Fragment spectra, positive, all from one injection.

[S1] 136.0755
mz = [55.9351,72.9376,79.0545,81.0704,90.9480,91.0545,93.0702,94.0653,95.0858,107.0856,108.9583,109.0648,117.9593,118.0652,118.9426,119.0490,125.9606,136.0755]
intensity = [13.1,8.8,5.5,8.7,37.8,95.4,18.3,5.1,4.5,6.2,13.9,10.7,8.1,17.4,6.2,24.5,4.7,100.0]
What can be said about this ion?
Composition C8H10NO+; not identified further. Retention 173 s.
Peak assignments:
  136.0755: C8H10NO+ precursor
  119.0490: C8H7O+ loss of NH3
  118.0652: C8H8N+ loss of H2O
  109.0648: C7H9O+ loss of HCN
  94.0653: C6H8N+ loss of C2H2O
  93.0702: C7H9+ loss of HNCO
  91.0545: C7H7+ loss of CH3NO
  81.0704: C6H9+ loss of C2HNO
  79.0545: C6H7+ loss of C2H3NO

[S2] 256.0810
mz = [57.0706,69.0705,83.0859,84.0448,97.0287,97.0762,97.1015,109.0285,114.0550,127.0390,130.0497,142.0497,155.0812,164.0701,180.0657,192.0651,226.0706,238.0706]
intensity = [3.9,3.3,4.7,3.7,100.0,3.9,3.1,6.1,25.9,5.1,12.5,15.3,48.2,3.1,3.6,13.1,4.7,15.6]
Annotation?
Composition C11H14NO6+; not identified further. Class: Carboxylic acids and derivatives. Retention 171 s.
Peak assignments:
  238.0706: C11H12NO5+ loss of H2O
  226.0706: C10H12NO5+ loss of CH2O
  192.0651: C10H10NO3+ loss of CH2O2 + H2O
  142.0497: C6H8NO3+
  130.0497: C5H8NO3+
  127.0390: C6H7O3+
  114.0550: C5H8NO2+
  109.0285: C6H5O2+
  97.0287: C5H5O2+
  83.0859: C6H11+

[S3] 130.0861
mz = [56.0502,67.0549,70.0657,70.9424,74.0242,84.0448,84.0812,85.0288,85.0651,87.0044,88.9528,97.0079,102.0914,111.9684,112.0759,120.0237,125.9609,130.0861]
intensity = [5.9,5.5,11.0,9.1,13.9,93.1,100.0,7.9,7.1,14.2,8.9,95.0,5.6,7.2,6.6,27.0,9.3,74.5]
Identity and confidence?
Composition C6H12NO2+; not identified further. Retention 167 s.
Peak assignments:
  130.0861: C6H12NO2+ precursor
  112.0759: C6H10NO+ loss of H2O
  102.0914: C5H12NO+ loss of CO
  85.0651: C5H9O+ loss of CH3NO
  85.0288: C4H5O2+ loss of C2H7N
  84.0812: C5H10N+ loss of CH2O2
  84.0448: C4H6NO+ loss of C2H6O
  74.0242: C2H4NO2+ loss of C4H8
  70.0657: C4H8N+ loss of C2H4O2
  67.0549: C5H7+ loss of CH5NO2
  56.0502: C3H6N+ loss of C3H6O2
Ranked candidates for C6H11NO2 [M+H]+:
  Pipecolic acid, O=C(O)C1CCCCN1 14%
  2-iminohexanoic acid, CCCCC(=N)C(=O)O 4%
  2-imino-3-methylpentanoic acid, CCC(C)C(=N)C(=O)O 3%
  none of these 79%

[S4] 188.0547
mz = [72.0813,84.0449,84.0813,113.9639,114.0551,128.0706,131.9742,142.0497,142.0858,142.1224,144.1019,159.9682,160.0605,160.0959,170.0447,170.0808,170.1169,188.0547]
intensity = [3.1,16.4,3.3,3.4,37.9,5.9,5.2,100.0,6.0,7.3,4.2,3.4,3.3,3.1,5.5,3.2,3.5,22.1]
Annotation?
Composition C7H10NO5+; not identified further. Class: Carboxylic acids and derivatives. Retention 178 s.
Peak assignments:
  188.0547: C7H10NO5+ precursor
  170.0447: C7H8NO4+ loss of H2O
  142.0497: C6H8NO3+ loss of CH2O2
  114.0551: C5H8NO2+ loss of C2H2O3
  84.0449: C4H6NO+
Ranked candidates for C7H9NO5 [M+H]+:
  Macpca, O=C(O)CC(=O)NC1(C(=O)O)CC1 22%
  none of these 78%

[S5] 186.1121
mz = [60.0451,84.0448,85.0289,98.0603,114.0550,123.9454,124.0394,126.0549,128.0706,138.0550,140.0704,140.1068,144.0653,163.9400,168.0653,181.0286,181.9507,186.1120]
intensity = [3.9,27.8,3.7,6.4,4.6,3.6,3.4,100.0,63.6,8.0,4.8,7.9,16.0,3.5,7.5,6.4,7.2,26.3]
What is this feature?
Composition C9H16NO3+; not identified further. Class: Carboxylic acids and derivatives. Retention 168 s.
Peak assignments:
  186.1120: C9H16NO3+ precursor
  144.0653: C6H10NO3+ loss of C3H6
  140.1068: C8H14NO+ loss of CH2O2
  140.0704: C7H10NO2+ loss of C2H6O
  138.0550: C7H8NO2+ loss of C2H8O
  128.0706: C6H10NO2+ loss of C3H6O
  126.0549: C6H8NO2+ loss of C3H8O
  114.0550: C5H8NO2+ loss of C4H8O
  98.0603: C5H8NO+ loss of C4H8O2
  84.0448: C4H6NO+

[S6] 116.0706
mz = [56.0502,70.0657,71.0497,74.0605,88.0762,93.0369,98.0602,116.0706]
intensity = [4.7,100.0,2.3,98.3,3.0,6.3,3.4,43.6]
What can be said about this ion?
Composition C5H10NO2+; not identified further. Possibly formed in the source. Retention 176 s.
Peak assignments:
  116.0706: C5H10NO2+ precursor
  74.0605: C3H8NO+ loss of C2H2O
  70.0657: C4H8N+ loss of CH2O2
  56.0502: C3H6N+ loss of C2H4O2

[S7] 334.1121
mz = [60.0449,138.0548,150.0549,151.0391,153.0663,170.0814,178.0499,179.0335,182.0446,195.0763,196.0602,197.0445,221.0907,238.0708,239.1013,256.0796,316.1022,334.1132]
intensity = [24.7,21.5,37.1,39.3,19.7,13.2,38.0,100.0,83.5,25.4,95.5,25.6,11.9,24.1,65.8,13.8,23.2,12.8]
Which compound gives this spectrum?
Ion formula probably C13H20NO9+. Retention 176 s.
Peak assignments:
  334.1132: C13H20NO9+ precursor
  316.1022: C13H18NO8+ loss of H2O
  238.0708: C11H12NO5+ loss of C2H8O4
  197.0445: C9H9O5+
  196.0602: C9H10NO4+
  182.0446: C8H8NO4+
  179.0335: C9H7O4+
  178.0499: C9H8NO3+
  170.0814: C8H12NO3+
  151.0391: C8H7O3+
  150.0549: C8H8NO2+
  138.0548: C7H8NO2+
  60.0449: C2H6NO+

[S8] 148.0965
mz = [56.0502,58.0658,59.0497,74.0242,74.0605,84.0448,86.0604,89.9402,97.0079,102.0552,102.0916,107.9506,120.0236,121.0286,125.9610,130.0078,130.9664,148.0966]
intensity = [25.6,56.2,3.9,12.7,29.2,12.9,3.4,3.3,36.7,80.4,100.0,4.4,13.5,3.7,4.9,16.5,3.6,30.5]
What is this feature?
Composition C6H14NO3+; not identified further. Class: Carboxylic acids and derivatives. Retention 176 s.
Peak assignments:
  148.0966: C6H14NO3+ precursor
  102.0916: C5H12NO+ loss of CH2O2
  102.0552: C4H8NO2+ loss of C2H6O
  84.0448: C4H6NO+ loss of C2H8O2
  74.0605: C3H8NO+ loss of C3H6O2
  74.0242: C2H4NO2+ loss of C4H10O
  58.0658: C3H8N+ loss of C3H6O3
  56.0502: C3H6N+ loss of C3H8O3

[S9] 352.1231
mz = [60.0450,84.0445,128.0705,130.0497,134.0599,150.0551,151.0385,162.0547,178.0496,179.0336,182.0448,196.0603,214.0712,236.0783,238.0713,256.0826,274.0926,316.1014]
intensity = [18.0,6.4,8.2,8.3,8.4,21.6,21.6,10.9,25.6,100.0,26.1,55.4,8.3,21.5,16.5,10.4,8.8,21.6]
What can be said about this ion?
Composition C13H22NO10+; not identified further. Class: Organooxygen compounds. Retention 173 s.
Peak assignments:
  274.0926: C11H16NO7+ loss of C2H6O3
  238.0713: C11H12NO5+
  214.0712: C9H12NO5+
  182.0448: C8H8NO4+
  179.0336: C9H7O4+
  178.0496: C9H8NO3+
  162.0547: C9H8NO2+
  151.0385: C8H7O3+
  150.0551: C8H8NO2+
  134.0599: C8H8NO+
  130.0497: C5H8NO3+
  128.0705: C6H10NO2+
  84.0445: C4H6NO+
  60.0450: C2H6NO+

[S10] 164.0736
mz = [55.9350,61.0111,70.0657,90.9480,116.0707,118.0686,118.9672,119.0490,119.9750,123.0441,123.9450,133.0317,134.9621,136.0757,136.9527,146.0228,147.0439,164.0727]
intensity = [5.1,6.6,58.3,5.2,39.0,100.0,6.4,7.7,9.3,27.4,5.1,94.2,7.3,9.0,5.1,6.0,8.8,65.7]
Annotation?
Composition C6H14NO2S+; not identified further. Class: Carboxylic acids and derivatives. Retention 174 s.
Peak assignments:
  164.0727: C6H14NO2S+ precursor
  133.0317: C5H9O2S+ loss of CH5N
  118.0686: C5H12NS+ loss of CH2O2
  116.0707: C5H10NO2+ loss of CH4S
  70.0657: C4H8N+ loss of C2H6O2S
  61.0111: C2H5S+

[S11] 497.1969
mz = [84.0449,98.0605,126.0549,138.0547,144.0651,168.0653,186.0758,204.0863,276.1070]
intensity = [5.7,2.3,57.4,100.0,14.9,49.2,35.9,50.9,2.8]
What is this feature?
(NAG)(NAM)-None, C19H32N2O13, [M+H]+, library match (level 2). SMILES C1(OC2C(CO)OC(O)C(NC(C)=O)C2OC(C)C(=O)O)OC(CO)C(O)C(O)C1NC(C)=O. Belongs to Organic oxygen compounds > Organooxygen compounds. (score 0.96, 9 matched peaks). Retention 179 s.
Peak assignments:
  276.1070: C11H18NO7+
  204.0863: C8H14NO5+ HexNAc oxonium
  186.0758: C8H12NO4+
  168.0653: C8H10NO3+
  144.0651: C6H10NO3+
  138.0547: C7H8NO2+
  126.0549: C6H8NO2+
  98.0605: C5H8NO+
  84.0449: C4H6NO+

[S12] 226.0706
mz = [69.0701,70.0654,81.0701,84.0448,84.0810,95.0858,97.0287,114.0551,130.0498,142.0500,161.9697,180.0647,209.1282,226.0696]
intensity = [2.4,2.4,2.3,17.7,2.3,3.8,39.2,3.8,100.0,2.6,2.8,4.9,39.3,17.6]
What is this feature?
Composition C10H12NO5+; not identified further. Class: Carboxylic acids and derivatives. Retention 169 s.
Peak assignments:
  226.0696: C10H12NO5+ precursor
  180.0647: C9H10NO3+ loss of CH2O2
  130.0498: C5H8NO3+ loss of C5H4O2
  97.0287: C5H5O2+
  84.0448: C4H6NO+

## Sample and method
Organism: Mus musculus
This injection: treatment: high-fat diet
Dataset: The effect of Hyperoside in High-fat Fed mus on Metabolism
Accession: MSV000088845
